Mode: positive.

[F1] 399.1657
193.0864(63) <C11H13O3+>
149.0600(999) <C9H9O2+>
145.0500(54) <C6H9O4+>
125.0961(71) <C8H13O+>
123.0806(57) <C8H11O+>
109.0650(41) <C7H9O+>
105.0335(145) <C7H5O+>
99.0443(108) <C5H7O2+>
97.0650(46) <C6H9O+>
95.0857(43) <C7H11+>
89.0599(202) <C4H9O2+>
83.0858(46) <C6H11+>
81.0700(62) <C6H9+>
Interpretation: Likely formula C19H26O9 ([M+H]+, ion C19H27O9+). Retention time: 252 s.
Structure candidates for C19H26O9 [M+H]+, most likely first: O=C(CCC(=O)OCCOCCOC(=O)c1ccccc1)OCCOCCO (in silico) (13%) | O=C(O)CCC(=O)OCCOCCOCCOCCOC(=O)c1ccccc1 (in silico) (3%) | not listed (84%)

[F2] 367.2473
275.2011(999) <C18H27O2+ loss of C3H8O3>
163.1120(319) <C11H15O+>
149.0968(364) <C10H13O+>
125.0964(270) <C8H13O+>
119.0858(322) <C9H11+>
109.1015(294) <C8H13+>
107.0858(394) <C8H11+>
105.0700(281) <C8H9+>
99.0806(281)
95.0857(430) <C7H11+>
95.0493(304) <C6H7O+>
93.0701(344) <C7H9+>
81.0702(428) <C6H9+>
71.0859(267)
Interpretation: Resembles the [M+H-H2O]+ spectrum of FA 18:2;O3 (m/z 311.2217); the precursor differs by +C3H4O. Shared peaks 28, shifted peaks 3. That gives C21H35O5+. The link is tentative. Retention time: 292 s.

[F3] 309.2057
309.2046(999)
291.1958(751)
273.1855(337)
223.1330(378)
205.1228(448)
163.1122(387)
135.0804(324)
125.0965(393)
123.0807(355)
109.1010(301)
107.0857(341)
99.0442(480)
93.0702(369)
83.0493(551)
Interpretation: Unknown. Retention time: 243 s.

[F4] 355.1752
355.1707(201)
235.1335(999) <C14H19O3+>
175.1120(909) <C12H15O+>
157.1019(246) <C12H13+>
142.0779(245) <C11H10+•>
133.1014(565) <C10H13+>
131.0855(342) <C10H11+>
129.0700(193) <C10H9+>
117.0701(845) <C9H9+>
109.0651(199) <C7H9O+>
105.0700(369) <C8H9+>
99.0443(230) <C5H7O2+>
95.0492(490) <C6H7O+>
91.0543(351) <C7H7+>
Interpretation: Likely formula C18H26O7 ([M+H]+, ion C18H27O7+). Retention time: 270 s.

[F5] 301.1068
301.1070(562) <precursor>
273.1127(349) <C16H17O4+ loss of CO>
270.0855(86)
269.0812(999) <C16H13O4+ loss of CH4O>
245.0709(71)
241.0862(153) <C15H13O3+ loss of C2H4O2>
226.0631(91)
213.0912(80) <C14H13O2+ loss of C3H4O3>
209.0603(100) <C14H9O2+ loss of C3H8O3>
181.0654(130) <C13H9O+>
177.0554(102) <C10H9O3+>
149.0600(219) <C9H9O2+>
95.0857(63) <C7H11+>
81.0702(64) <C6H9+>
Interpretation: Composition C17H17O5+; not identified further. Retention time: 245 s.

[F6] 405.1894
405.1882(999) <precursor>
289.1405(65) <C15H22NaO4+>
249.1122(75) <C14H17O4+>
223.0944(152) <C10H16NaO4+>
167.0704(103) <C9H11O3+>
165.0914(35) <C10H13O2+>
163.1118(59) <C11H15O+>
163.0749(63) <C10H11O2+>
149.0584(103) <C7H10NaO2+>
137.0601(59) <C8H9O2+>
107.0854(58) <C8H11+>
95.0856(57) <C7H11+>
83.0493(35) <C5H7O+>
81.0701(38) <C6H9+>
Interpretation: Likely formula C20H30O7 ([M+Na]+, ion C20H30NaO7+). Retention time: 243 s.

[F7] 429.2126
429.2123(200) <precursor>
227.1278(165) <C12H19O4+>
189.1125(229) <C9H17O4+>
167.0705(485) <C9H11O3+>
139.0755(999) <C8H11O2+>
128.0706(262)
125.0962(426) <C8H13O+>
121.0650(222) <C8H9O+>
111.0806(209) <C7H11O+>
107.0856(179) <C8H11+>
97.1013(442) <C7H13+>
93.0699(284) <C7H9+>
83.0857(162) <C6H11+>
55.0548(136) <C4H7+>
Interpretation: Composition C21H33O9+; not identified further. Retention time: 241 s.

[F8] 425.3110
251.1246(46)
175.1325(47) <C9H19O3+>
117.0911(242) <C6H13O2+>
59.0497(999) <C3H7O+>
57.0341(66) <C3H5O+>
Interpretation: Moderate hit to PPG (7), CC(O)COC(C)COC(C)COC(C)COC(C)COC(C)COC(C)CO; C21H44O8 as [M+H]+. The formula is firmer than the structure. Retention time: 253 s.

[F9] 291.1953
291.1958(999) <precursor>
273.1851(388) <C18H25O2+ loss of H2O>
165.0916(218)
163.1119(262) <C11H15O+>
145.1017(167) <C11H13+>
135.0806(213) <C9H11O+>
119.0856(222) <C9H11+>
107.0857(247) <C8H11+>
107.0493(258) <C7H7O+>
95.0856(208) <C7H11+>
93.0701(207) <C7H9+>
81.0702(249) <C6H9+>
79.0546(164) <C6H7+>
67.0547(182) <C5H7+>
Interpretation: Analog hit: FA 18:2;O3 | [M+H-2H2O]+ | delta -2.0157 | -H2. 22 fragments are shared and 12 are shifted. That gives C18H27O3+. Treat the relationship as a lead only. Retention time: 292 s.

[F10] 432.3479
432.3480(999) <precursor>
414.3387(234) <C27H44NO2+ loss of H2O>
189.1124(101)
162.1281(197) <C11H16N+>
151.1123(119) <C10H15O+>
146.0272(106)
133.1014(202) <C10H13+>
125.0964(287) <C8H13O+>
109.1014(114) <C8H13+>
107.0859(167) <C8H11+>
97.1012(161) <C7H13+>
83.0857(105) <C6H11+>
81.0703(219) <C6H9+>
67.0547(135) <C5H7+>
Interpretation: Likely formula C27H45NO3 ([M+H]+, ion C27H46NO3+). Retention time: 256 s.

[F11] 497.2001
497.1979(597) <precursor>
437.1790(874) <C20H30NaO9+ loss of C2H4O2>
377.1584(545) <C18H26NaO7+>
317.1375(322) <C16H22NaO5+>
257.1143(174) <C14H18NaO3+>
175.1122(414) <C12H15O+>
157.1014(224) <C12H13+>
133.1014(374) <C10H13+>
131.0858(327) <C10H11+>
129.0699(217) <C10H9+>
117.0700(999) <C9H9+>
105.0701(235) <C8H9+>
95.0494(467) <C6H7O+>
91.0542(181) <C7H7+>
Interpretation: Likely formula C22H34O11 ([M+Na]+, ion C22H34NaO11+). Retention time: 268 s.

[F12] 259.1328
259.1331(999) <precursor>
241.1236(94) <C16H17O2+ loss of H2O>
201.1641(87)
145.1015(85) <C11H13+>
144.0573(72) <C10H8O+•>
135.0442(202) <C8H7O2+>
131.0857(108) <C10H11+>
131.0494(216) <C9H7O+>
129.0702(71) <C10H9+>
117.0700(467) <C9H9+>
105.0699(84) <C8H9+>
95.0856(77) <C7H11+>
93.0701(66) <C7H9+>
91.0545(95) <C7H7+>
Interpretation: Composition C16H19O3+; not identified further. Retention time: 247 s.

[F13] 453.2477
265.1434(484) <C15H21O4+>
227.1284(878) <C12H19O4+>
189.1127(408) <C9H17O4+>
173.0966(475) <C12H13O+>
163.1120(642) <C11H15O+>
145.1017(498) <C11H13+>
125.0964(999) <C8H13O+>
121.1012(375) <C9H13+>
107.0858(514) <C8H11+>
107.0492(448) <C7H7O+>
97.1014(779) <C7H13+>
83.0859(410) <C6H11+>
81.0701(376) <C6H9+>
67.0547(453) <C5H7+>
Interpretation: Best ion formula, uncertain: C24H37O8+. This ion alone may not settle the call. Retention time: 270 s.

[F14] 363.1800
363.1792(999) <precursor>
319.1543(371) <C18H23O5+ loss of C2H4O>
257.1174(147) <C16H17O3+>
193.0499(414) <C10H9O4+>
149.0237(381) <C8H5O3+>
127.1122(91) <C8H15O+>
123.0807(80) <C8H11O+>
121.0650(77) <C8H9O+>
119.0858(77) <C9H11+>
109.0651(92) <C7H9O+>
107.0856(94) <C8H11+>
99.0442(81) <C5H7O2+>
93.0700(79) <C7H9+>
81.0702(100) <C6H9+>
Interpretation: Composition C20H27O6+; not identified further. Retention time: 272 s.

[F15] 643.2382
417.1537(146) <C22H25O8+>
263.0916(124) <C14H15O5+>
233.0813(118) <C13H13O4+>
225.0767(131) <C11H13O5+>
191.0706(944) <C11H11O3+>
181.0498(999) <C9H9O4+>
173.0602(146) <C11H9O2+>
167.0706(685) <C9H11O3+>
131.0492(97) <C9H7O+>
107.0492(85) <C7H7O+>
105.0699(87)
83.0494(102)
81.0338(218) <C5H5O+>
79.0545(142)
Interpretation: Tentative: HDPP-syringaresinol (C33H38O13, [M+H]+), COc1cc(C(=O)C(CO)Oc2c(OC)cc(C3OCC4C(c5cc(OC)c(O)c(OC)c5)OCC34)cc2OC)cc(OC)c1O, or a close isomer. Retention time: 253 s.

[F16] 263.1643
263.1642(739) <precursor>
245.1541(484) <C16H21O2+ loss of H2O>
217.0744(295)
199.0645(484)
177.0917(415) <C11H13O2+ loss of C5H10O>
159.0808(330) <C11H11O+>
155.1072(659) <C9H15O2+>
139.0370(846)
127.1119(999) <C8H15O+>
119.0858(288) <C9H11+>
107.0857(352) <C8H11+>
95.0858(272) <C7H11+>
81.0702(287) <C6H9+>
71.0495(434) <C4H7O+>
Interpretation: Composition C16H23O3+; not identified further. Retention time: 239 s.

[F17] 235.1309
235.1314(999) <precursor>
175.1124(92) <C12H15O+ loss of H5NaO2>
133.1014(88) <C10H13+>
121.1014(108) <C9H13+>
119.0859(89) <C9H11+>
107.0859(136) <C8H11+>
105.0701(92) <C8H9+>
105.0337(340) <C7H5O+>
95.0855(114) <C7H11+>
93.0701(143) <C7H9+>
81.0702(160) <C6H9+>
79.0546(84) <C6H7+>
67.0548(88) <C5H7+>
56.9654(178)
Interpretation: Composition C12H20NaO3+; not identified further. This ion alone may not settle the call. Retention time: 262 s.

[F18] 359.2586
359.2605(382) <precursor>
189.1281(999) <C13H17O+>
163.1120(402) <C11H15O+>
133.1013(370) <C10H13+>
127.1121(457) <C8H15O+>
125.0965(453) <C8H13O+>
123.0808(356) <C8H11O+>
109.0652(355) <C7H9O+>
107.0856(579) <C8H11+>
97.1012(352) <C7H13+>
95.0857(600) <C7H11+>
93.0701(447) <C7H9+>
83.0861(479) <C6H11+>
81.0703(420) <C6H9+>
Interpretation: Best ion formula, uncertain: C23H35O3+. Retention time: 292 s.

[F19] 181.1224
181.1225(535) <precursor>
171.0656(164)
163.1120(999) <C11H15O+ loss of H2O>
145.1015(400) <C11H13+ loss of 2 H2O>
135.1170(762) <C10H15+ loss of CH2O2>
121.1014(481) <C9H13+ loss of C2H4O2>
121.0650(229) <C8H9O+ loss of C3H8O>
107.0857(503) <C8H11+ loss of C3H6O2>
107.0493(157) <C7H7O+ loss of C4H10O>
95.0857(638) <C7H11+ loss of C4H6O2>
93.0701(700) <C7H9+ loss of C4H8O2>
81.0701(281) <C6H9+>
79.0545(337) <C6H7+>
67.0547(194) <C5H7+>
Interpretation: [M+H]+ of C11H16O2. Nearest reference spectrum Dihydroactinidiolide, CC1(C)CCCC2(C)OC(=O)C=C12; the fit is partial, so an isomer is as likely. Retention time: 233 s.

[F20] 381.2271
381.2268(999) <precursor>
209.1174(141) <C12H17O3+>
155.1067(155) <C9H15O2+>
151.1122(160) <C10H15O+>
133.1014(265) <C10H13+>
127.1119(222) <C8H15O+>
125.0964(171) <C8H13O+>
123.0809(196) <C8H11O+>
109.0652(137) <C7H9O+>
107.0857(228) <C8H11+>
105.0701(135) <C8H9+>
99.0443(215) <C5H7O2+>
93.0702(206) <C7H9+>
81.0701(237) <C6H9+>
Interpretation: Best ion formula, uncertain: C21H33O6+. Retention time: 278 s.

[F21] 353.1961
353.1928(521) <precursor>
335.1866(152) <C19H27O5+ loss of H2O>
317.1761(132) <C19H25O4+ loss of 2 H2O>
209.1175(999) <C12H17O3+>
127.1121(149) <C8H15O+>
125.0964(242) <C8H13O+>
125.0601(183) <C7H9O2+>
123.0805(186) <C8H11O+>
107.0856(191) <C8H11+>
99.0443(217) <C5H7O2+>
95.0859(165) <C7H11+>
93.0700(175) <C7H9+>
81.0702(153) <C6H9+>
71.0495(147) <C4H7O+>
Interpretation: Composition C19H29O6+; not identified further. Retention time: 258 s.

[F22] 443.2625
227.1281(435) <C12H19O4+>
181.1224(448) <C11H17O2+>
163.1120(558) <C11H15O+>
125.0963(601) <C8H13O+>
111.0810(358) <C7H11O+>
111.0445(383) <C6H7O2+>
107.0857(563) <C8H11+>
97.1014(584) <C7H13+>
93.0700(400) <C7H9+>
83.0859(402) <C6H11+>
81.0701(355) <C6H9+>
79.0546(342) <C6H7+>
59.0497(999) <C3H7O+>
55.0549(453) <C4H7+>
Interpretation: Composition C23H39O8+; not identified further. Retention time: 269 s.

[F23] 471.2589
471.2589(389) <precursor>
227.1283(999) <C12H19O4+>
191.1070(490) <C12H15O2+>
189.1124(350) <C9H17O4+>
181.1227(558) <C11H17O2+>
163.1119(621) <C11H15O+>
153.1276(310) <C10H17O+>
125.0964(660) <C8H13O+>
121.1014(277) <C9H13+>
111.0442(405) <C6H7O2+>
107.0858(274) <C8H11+>
97.1013(706) <C7H13+>
93.0702(224) <C7H9+>
83.0858(252) <C6H11+>
Interpretation: Composition C24H39O9+; not identified further. Retention time: 279 s.

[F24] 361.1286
361.1273(116) <precursor>
333.1336(268) <C18H21O6+ loss of CO>
330.1083(147)
329.1023(999) <C18H17O6+ loss of CH4O>
311.0907(84) <C18H15O5+ loss of CH6O2>
301.1072(103) <C17H17O5+ loss of C2H4O2>
269.0809(94) <C16H13O4+ loss of C3H8O3>
207.0656(254) <C11H11O4+>
179.0706(500) <C10H11O3+>
175.0392(122) <C10H7O3+>
167.0709(128) <C9H11O3+>
154.0627(83)
147.0443(136) <C9H7O2+>
119.0493(98) <C8H7O+>
Interpretation: Likely formula C19H20O7 ([M+H]+, ion C19H21O7+). Retention time: 239 s.

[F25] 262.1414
262.1420(999) <precursor>
219.1390(108)
175.1118(64) <C12H15O+ loss of CH6NNaO2>
147.1168(66) <C11H15+>
145.1014(80) <C11H13+>
135.0804(69) <C9H11O+>
133.1014(93) <C10H13+>
119.0859(65) <C9H11+>
107.0855(69) <C8H11+>
105.0700(68) <C8H9+>
95.0857(104) <C7H11+>
93.0700(88) <C7H9+>
81.0703(110) <C6H9+>
71.0859(68) <C5H11+>
Interpretation: Composition C13H21NNaO3+; not identified further. This ion alone may not settle the call. Retention time: 271 s.

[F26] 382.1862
382.1902(69) <precursor>
212.0921(999) <C10H14NO4+>
155.1067(57) <C9H15O2+>
133.1015(62) <C10H13+>
127.1122(75) <C8H15O+>
126.0552(463) <C6H8NO2+>
125.0962(63) <C8H13O+>
123.0418(145)
107.0859(66) <C8H11+>
99.0442(62) <C5H7O2+>
93.0701(77) <C7H9+>
87.0443(211) <C4H7O2+>
81.0702(65) <C6H9+>
71.0496(68) <C4H7O+>
Interpretation: The ion is best explained as C19H28NO7+. Retention time: 253 s.

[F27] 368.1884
368.1870(441) <precursor>
322.1834(444) <C18H28NO2S+ loss of CH2O2>
308.1681(649) <C17H26NO2S+ loss of C2H4O2>
139.1120(754) <C9H15O+>
132.0116(999) <C4H6NO2S+>
125.0962(414) <C8H13O+>
121.1013(401) <C9H13+>
116.0707(477) <C5H10NO2+>
107.0857(532) <C8H11+>
97.1012(432) <C7H13+>
95.0859(560) <C7H11+>
93.0701(500) <C7H9+>
81.0702(577) <C6H9+>
67.0546(395) <C5H7+>
Interpretation: Best ion formula, uncertain: C19H30NO4S+. Retention time: 277 s.

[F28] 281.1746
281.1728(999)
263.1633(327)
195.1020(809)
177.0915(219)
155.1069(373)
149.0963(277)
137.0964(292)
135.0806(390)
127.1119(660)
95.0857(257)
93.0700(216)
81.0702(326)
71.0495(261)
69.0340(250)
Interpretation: Unassigned. Retention time: 236 s.

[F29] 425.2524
425.2581(999) <precursor>
251.1261(152)
227.1285(154) <C12H19O4+>
209.1166(139) <C12H17O3+>
191.1070(202) <C12H15O2+>
181.1227(150) <C11H17O2+>
163.1120(184) <C11H15O+>
149.0963(151) <C10H13O+>
125.0964(194) <C8H13O+>
121.1014(142) <C9H13+>
107.0858(153) <C8H11+>
95.0857(198) <C7H11+>
81.0700(177) <C6H9+>
55.0548(144) <C4H7+>
Interpretation: Best ion formula, uncertain: C23H37O7+. This ion alone may not settle the call. Retention time: 268 s.

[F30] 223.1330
223.1321(999) <precursor>
205.1227(397) <C13H17O2+ loss of H2O>
163.1117(622) <C11H15O+ loss of C2H4O2>
145.1016(300) <C11H13+ loss of C2H6O3>
137.0965(463) <C9H13O+ loss of C4H6O2>
137.0598(297) <C8H9O2+ loss of C5H10O>
125.0598(463) <C7H9O2+ loss of C6H10O>
109.0649(390) <C7H9O+>
107.0856(368) <C8H11+>
95.0856(349) <C7H11+>
95.0494(817) <C6H7O+>
93.0700(288) <C7H9+>
81.0701(414) <C6H9+>
71.0859(266) <C5H11+>
Interpretation: Composition C13H19O3+; not identified further. Retention time: 241 s.

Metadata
Species: Homo sapiens
Acquired on: Q Exactive
Method: C18 RP-UHPLC Q Exactive positive
Swab type: S2
Extract: 90% methanol
Material: feces
Project: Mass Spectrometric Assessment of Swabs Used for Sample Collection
Keywords: Swab, metabolomics, GNPS, feces
